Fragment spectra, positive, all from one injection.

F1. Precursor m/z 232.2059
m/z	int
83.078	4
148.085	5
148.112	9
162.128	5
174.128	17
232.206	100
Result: The ion is C16H26N+. (p = 1.00). RT = 527 s

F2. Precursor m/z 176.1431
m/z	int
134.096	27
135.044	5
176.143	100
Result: The ion is C12H18N+. (p = 0.99). RT = 383 s

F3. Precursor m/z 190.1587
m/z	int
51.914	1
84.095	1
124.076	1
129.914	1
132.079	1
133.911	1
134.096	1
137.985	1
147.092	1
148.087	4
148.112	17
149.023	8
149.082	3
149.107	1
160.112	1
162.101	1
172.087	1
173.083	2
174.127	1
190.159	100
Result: Fragments: 160.112 C11H14N+, 148.112 C10H14N+, 134.096 C9H12N+. The ion is C13H20N+. (p = 1.00). RT = 522 s

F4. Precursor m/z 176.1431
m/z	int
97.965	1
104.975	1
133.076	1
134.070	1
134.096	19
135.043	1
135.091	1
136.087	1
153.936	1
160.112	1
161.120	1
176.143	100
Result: Fragments: 160.112 C11H14N+, 134.096 C9H12N+. The ion is C12H18N+. (p = 1.00). RT = 522 s

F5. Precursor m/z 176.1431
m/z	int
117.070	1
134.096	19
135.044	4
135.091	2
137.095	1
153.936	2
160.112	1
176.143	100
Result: Fragments: 160.112 C11H14N+, 134.096 C9H12N+, 117.070 C9H9+. The ion is C12H18N+. (p = 1.00). RT = 488 s

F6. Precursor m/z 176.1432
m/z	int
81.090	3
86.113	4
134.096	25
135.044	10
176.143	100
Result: The ion is C12H18N+. (p = 0.98). RT = 319 s

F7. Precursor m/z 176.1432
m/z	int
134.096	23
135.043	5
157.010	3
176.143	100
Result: The ion is C12H18N+. (p = 0.99). RT = 394 s

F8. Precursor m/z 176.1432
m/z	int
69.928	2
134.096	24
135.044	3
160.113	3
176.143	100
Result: Peaks explained: 160.113 C11H14N+, 134.096 C9H12N+. The ion is C12H18N+. (p = 1.00). RT = 428 s

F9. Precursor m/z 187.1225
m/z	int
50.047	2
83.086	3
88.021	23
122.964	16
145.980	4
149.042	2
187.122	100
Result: Not annotated. RT = 476 s

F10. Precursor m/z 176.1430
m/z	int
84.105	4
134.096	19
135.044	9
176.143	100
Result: The ion is C12H18N+. (p = 0.97). RT = 330 s

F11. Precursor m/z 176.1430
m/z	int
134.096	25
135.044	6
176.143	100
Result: The ion is C12H18N+. (p = 0.99). RT = 405 s

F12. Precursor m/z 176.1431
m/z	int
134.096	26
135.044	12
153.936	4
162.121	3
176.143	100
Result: The ion is C12H18N+. (p = 0.99). RT = 362 s

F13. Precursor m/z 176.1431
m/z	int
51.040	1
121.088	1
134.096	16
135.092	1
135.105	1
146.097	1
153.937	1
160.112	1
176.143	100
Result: Main product ions: 160.112 C11H14N+, 146.097 C10H12N+, 134.096 C9H12N+. The ion is C12H18N+. (p = 1.00). RT = 504 s

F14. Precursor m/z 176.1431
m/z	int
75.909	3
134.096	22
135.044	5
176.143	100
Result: The ion is C12H18N+. (p = 0.99). RT = 373 s

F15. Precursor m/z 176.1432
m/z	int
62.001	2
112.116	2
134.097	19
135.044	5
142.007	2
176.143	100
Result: The ion is C12H18N+. (p = 0.99). RT = 416 s

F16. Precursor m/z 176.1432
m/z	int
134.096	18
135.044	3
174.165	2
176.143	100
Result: The ion is C12H18N+. (p = 1.00). RT = 454 s

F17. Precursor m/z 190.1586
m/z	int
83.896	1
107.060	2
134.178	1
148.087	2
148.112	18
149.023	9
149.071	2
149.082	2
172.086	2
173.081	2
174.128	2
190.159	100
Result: Peaks explained: 174.128 C12H16N+, 148.112 C10H14N+. The ion is C13H20N+. (p = 1.00). RT = 502 s.
Possible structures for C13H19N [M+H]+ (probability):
  3,3-dimethyl-6-propan-2-yl-1,2-dihydroindole, CC(C)c1ccc2c(c1)NCC2(C)C 0.04
  2-methyl-8-propan-2-yl-1,2,3,4-tetrahydroquinoline, CC1CCc2cccc(C(C)C)c2N1 0.04
  3,3-dimethyl-7-propan-2-yl-1,2-dihydroindole, CC(C)c1cccc2c1NCC2(C)C 0.04
  none of these 0.88

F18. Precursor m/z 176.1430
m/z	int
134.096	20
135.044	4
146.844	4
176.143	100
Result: The ion is C12H18N+. (p = 0.97). RT = 341 s

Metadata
Acquired on: Q Exactive
Run type: blank
Method: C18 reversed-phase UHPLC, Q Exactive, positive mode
Title: SEED - Rat Cecum
Accession: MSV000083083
